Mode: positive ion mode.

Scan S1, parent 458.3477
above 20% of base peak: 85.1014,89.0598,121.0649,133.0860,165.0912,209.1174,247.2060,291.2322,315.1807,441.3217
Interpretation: The ion is C25H48NO6+. Confidence 1.00. Retention time: 647 s.
Peak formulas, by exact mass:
  85.1014 C6H13+
  121.0649 C8H9O+
  165.0912 C10H13O2+
  209.1174 C12H17O3+
  247.2060 C17H27O+
  315.1807 C16H27O6+
  441.3217 C25H45O6+ (NH3 lost)

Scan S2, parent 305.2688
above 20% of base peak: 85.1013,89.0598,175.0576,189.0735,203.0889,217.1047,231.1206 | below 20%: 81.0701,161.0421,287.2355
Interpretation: C17H37O4+; most likely C17H36O4 as [M+H]+. No structure assigned. Confidence 0.96. Retention time: 646 s.
Peak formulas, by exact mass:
  81.0701 C6H9+
  85.1013 C6H13+

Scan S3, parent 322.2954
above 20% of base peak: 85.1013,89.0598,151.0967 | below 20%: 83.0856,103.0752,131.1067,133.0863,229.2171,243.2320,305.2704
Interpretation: C17H40NO4+; most likely C17H36O4 as [M+NH4]+. No structure assigned. Confidence 0.95. Retention time: 647 s.
Peak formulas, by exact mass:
  83.0856 C6H11+
  85.1013 C6H13+
  103.0752 C5H11O2+
  131.1067 C7H15O2+
  151.0967 C6H15O4+
  229.2171 C14H29O2+ (C3H11NO2 lost)
  243.2320 C15H31O2+ (C2H9NO2 lost)
Possible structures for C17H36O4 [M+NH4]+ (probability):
  2-[2-(2-undecoxyethoxy)ethoxy]ethanol, CCCCCCCCCCCOCCOCCOCCO (0.21)
  other (0.79)

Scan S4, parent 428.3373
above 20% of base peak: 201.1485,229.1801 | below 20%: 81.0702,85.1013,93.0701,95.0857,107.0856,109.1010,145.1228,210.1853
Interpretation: Tentative composition C24H46NO5+. Confidence 0.84. Retention time: 651 s.
Peak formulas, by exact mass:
  81.0702 C6H9+
  85.1013 C6H13+
  93.0701 C7H9+
  95.0857 C7H11+
  107.0856 C8H11+
  109.1010 C8H13+
  145.1228 C8H17O2+
  201.1485 C11H21O3+
  210.1853 C13H24NO+
  229.1801 C13H25O3+

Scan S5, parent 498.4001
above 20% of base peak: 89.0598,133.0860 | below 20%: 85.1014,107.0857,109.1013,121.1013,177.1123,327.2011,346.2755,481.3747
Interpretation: C25H56NO8+; most likely C25H52O8 as [M+NH4]+. No structure assigned. Confidence 0.95. Retention time: 643 s.
Peak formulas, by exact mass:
  85.1014 C6H13+
  89.0598 C4H9O2+
  107.0857 C8H11+
  109.1013 C8H13+
  121.1013 C9H13+
  133.0860 C6H13O3+
  177.1123 C8H17O4+
  327.2011 C14H31O8+
  481.3747 C25H53O8+ (NH3 lost)
Possible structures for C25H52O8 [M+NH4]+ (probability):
  CCCCCCCCCCCOCCOCCOCCOCCOCCOCCOCCO (0.37)
  other (0.63)

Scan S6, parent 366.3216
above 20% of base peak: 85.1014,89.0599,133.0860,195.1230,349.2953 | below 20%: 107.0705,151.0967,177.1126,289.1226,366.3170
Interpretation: C19H44NO5+; most likely C19H40O5 as [M+NH4]+. No structure assigned. Confidence 0.99. Retention time: 645 s.
Peak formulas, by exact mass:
  85.1014 C6H13+
  107.0705 C4H11O3+
  151.0967 C6H15O4+
  195.1230 C8H19O5+
  349.2953 C19H41O5+ (NH3 lost)

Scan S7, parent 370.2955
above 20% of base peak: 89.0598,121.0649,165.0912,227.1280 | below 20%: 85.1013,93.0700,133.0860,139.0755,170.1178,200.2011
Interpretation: The ion is C21H40NO4+. Confidence 1.00. Retention time: 648 s.
Peak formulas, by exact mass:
  85.1013 C6H13+
  93.0700 C7H9+
  121.0649 C8H9O+
  139.0755 C8H11O2+
  165.0912 C10H13O2+
  170.1178 C9H16NO2+
  200.2011 C12H26NO+
  227.1280 C12H19O4+

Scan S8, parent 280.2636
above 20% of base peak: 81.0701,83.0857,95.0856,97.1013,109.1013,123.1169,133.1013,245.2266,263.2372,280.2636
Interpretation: The ion is C18H34NO+. Likely class: Fatty Acyls. Confidence 0.99. Retention time: 642 s.
Peak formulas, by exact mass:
  81.0701 C6H9+
  83.0857 C6H11+
  95.0856 C7H11+
  97.1013 C7H13+
  109.1013 C8H13+
  123.1169 C9H15+
  133.1013 C10H13+
  245.2266 C18H29+ (H2O + NH3 lost)
  263.2372 C18H31O+ (NH3 lost)
  280.2636 C18H34NO+ (precursor)

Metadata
Source given for the study: environmental samples
MS platform: Q Exactive
Study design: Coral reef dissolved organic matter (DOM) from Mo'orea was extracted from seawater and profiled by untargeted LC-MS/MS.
Material: seawater DOM (PPL extract)
Setting: coral reef, Mo'orea
Method: Q Exactive LC-MS/MS, PPL extract
Study: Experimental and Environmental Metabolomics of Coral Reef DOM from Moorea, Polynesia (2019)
